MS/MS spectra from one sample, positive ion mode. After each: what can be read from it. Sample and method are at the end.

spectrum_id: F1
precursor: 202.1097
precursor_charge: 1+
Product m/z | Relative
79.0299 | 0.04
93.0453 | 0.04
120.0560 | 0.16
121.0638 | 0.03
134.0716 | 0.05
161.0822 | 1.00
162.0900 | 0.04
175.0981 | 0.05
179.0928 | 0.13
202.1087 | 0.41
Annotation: Composition C10H12N5+; not identified further. tR 87.4 min.
Annotated peaks: 202.1087 C10H12N5+ (precursor) | 175.0981 C9H11N4+ loss of HCN | 161.0822 C8H9N4+ loss of C2H3N | 134.0716 C7H8N3+ loss of C3H4N2 | 120.0560 C6H6N3+ loss of C4H6N2 | 79.0299 C4H3N2+

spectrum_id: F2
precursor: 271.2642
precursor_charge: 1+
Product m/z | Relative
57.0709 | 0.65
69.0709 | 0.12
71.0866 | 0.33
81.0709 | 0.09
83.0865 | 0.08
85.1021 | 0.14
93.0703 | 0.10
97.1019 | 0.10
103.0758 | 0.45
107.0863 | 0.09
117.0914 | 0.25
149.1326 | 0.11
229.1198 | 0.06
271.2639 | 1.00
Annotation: C17H35O2+; most likely C17H34O2 as [M+H]+. No structure assigned. tR 87.4 min.
Chance of each structure for C17H34O2 [M+H]+: Methyl hexadecanoate, CCCCCCCCCCCCCCCC(=O)OC: 0.37 | something else: 0.63
Annotated peaks: 271.2639 C17H35O2+ (precursor) | 149.1326 C11H17+ | 117.0914 C6H13O2+ | 107.0863 C8H11+ | 103.0758 C5H11O2+ | 97.1019 C7H13+ | 93.0703 C7H9+ | 85.1021 C6H13+ | 83.0865 C6H11+ | 81.0709 C6H9+ | 71.0866 C5H11+ | 69.0709 C5H9+ | 57.0709 C4H9+

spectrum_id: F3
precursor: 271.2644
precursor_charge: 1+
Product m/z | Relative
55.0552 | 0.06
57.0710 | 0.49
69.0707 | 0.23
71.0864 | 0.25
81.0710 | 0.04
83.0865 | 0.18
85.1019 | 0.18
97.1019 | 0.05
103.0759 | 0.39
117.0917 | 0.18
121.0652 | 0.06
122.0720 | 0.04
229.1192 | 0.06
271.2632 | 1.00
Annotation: C17H35O2+; most likely C17H34O2 as [M+H]+. No structure assigned. Class: Fatty Acyls. tR 87.5 min.
Annotated peaks: 271.2632 C17H35O2+ (precursor) | 117.0917 C6H13O2+ | 103.0759 C5H11O2+ | 97.1019 C7H13+ | 85.1019 C6H13+ | 83.0865 C6H11+ | 81.0710 C6H9+ | 71.0864 C5H11+ | 69.0707 C5H9+ | 57.0710 C4H9+ | 55.0552 C4H7+

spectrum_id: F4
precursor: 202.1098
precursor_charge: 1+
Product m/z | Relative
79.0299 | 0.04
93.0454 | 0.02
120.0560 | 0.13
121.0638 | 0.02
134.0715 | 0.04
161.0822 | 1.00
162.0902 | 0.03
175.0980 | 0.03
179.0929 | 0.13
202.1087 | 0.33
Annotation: Composition C10H12N5+; not identified further. tR 87.5 min.
Annotated peaks: 202.1087 C10H12N5+ (precursor) | 161.0822 C8H9N4+ loss of C2H3N | 120.0560 C6H6N3+ loss of C4H6N2 | 79.0299 C4H3N2+

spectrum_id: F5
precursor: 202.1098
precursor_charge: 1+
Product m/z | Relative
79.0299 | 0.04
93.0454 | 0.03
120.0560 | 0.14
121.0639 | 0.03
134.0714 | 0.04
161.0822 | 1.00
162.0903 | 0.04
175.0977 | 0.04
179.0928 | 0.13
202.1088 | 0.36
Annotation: Composition C10H12N5+; not identified further. tR 87.5 min.
Annotated peaks: 202.1088 C10H12N5+ (precursor) | 161.0822 C8H9N4+ loss of C2H3N | 134.0714 C7H8N3+ loss of C3H4N2 | 120.0560 C6H6N3+ loss of C4H6N2

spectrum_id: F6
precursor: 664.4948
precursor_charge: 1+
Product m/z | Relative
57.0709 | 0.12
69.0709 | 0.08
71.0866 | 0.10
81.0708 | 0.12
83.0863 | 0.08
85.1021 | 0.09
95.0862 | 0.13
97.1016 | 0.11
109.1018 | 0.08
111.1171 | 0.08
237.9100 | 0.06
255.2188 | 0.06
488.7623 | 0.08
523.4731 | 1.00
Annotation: phosphatidylethanolamine; PE 30:0; C35H70NO8P; [M+H]+. Only the total of carbons and double bonds is known. tR 87.5 min.
Annotated peaks: 111.1171 C8H15+ | 109.1018 C8H13+ | 97.1016 C7H13+ | 95.0862 C7H11+ | 85.1021 C6H13+ | 83.0863 C6H11+ | 81.0708 C6H9+ | 71.0866 C5H11+ | 69.0709 C5H9+ | 57.0709 C4H9+

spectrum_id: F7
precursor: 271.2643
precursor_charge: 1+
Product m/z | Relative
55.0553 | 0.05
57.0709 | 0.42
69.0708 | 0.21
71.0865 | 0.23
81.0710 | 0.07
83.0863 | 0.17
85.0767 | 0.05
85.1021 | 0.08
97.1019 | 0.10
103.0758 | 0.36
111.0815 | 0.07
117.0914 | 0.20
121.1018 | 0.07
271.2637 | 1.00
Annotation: C17H35O2+; most likely C17H34O2 as [M+H]+. No structure assigned. tR 87.5 min.
Chance of each structure for C17H34O2 [M+H]+: Methyl hexadecanoate, CCCCCCCCCCCCCCCC(=O)OC: 0.37 | something else: 0.63
Annotated peaks: 271.2637 C17H35O2+ (precursor) | 121.1018 C9H13+ | 117.0914 C6H13O2+ | 111.0815 C7H11O+ | 103.0758 C5H11O2+ | 97.1019 C7H13+ | 85.1021 C6H13+ | 83.0863 C6H11+ | 81.0710 C6H9+ | 71.0865 C5H11+ | 69.0708 C5H9+ | 57.0709 C4H9+ | 55.0553 C4H7+

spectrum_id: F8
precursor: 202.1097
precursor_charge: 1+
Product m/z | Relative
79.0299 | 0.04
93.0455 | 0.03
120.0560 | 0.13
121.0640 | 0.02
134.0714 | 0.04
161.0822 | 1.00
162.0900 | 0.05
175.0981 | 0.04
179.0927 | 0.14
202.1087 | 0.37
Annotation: Composition C10H12N5+; not identified further. tR 87.4 min.
Annotated peaks: 202.1087 C10H12N5+ (precursor) | 175.0981 C9H11N4+ loss of HCN | 161.0822 C8H9N4+ loss of C2H3N | 134.0714 C7H8N3+ loss of C3H4N2 | 120.0560 C6H6N3+ loss of C4H6N2 | 79.0299 C4H3N2+

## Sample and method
Species: Streptomyces coelicolor
MS platform: Diones UltiMate 3000
Preparation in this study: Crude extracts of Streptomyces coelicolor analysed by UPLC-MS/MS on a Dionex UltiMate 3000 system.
Dataset: Streptomyces data August 2019
Tags: Streptomyces
Accession: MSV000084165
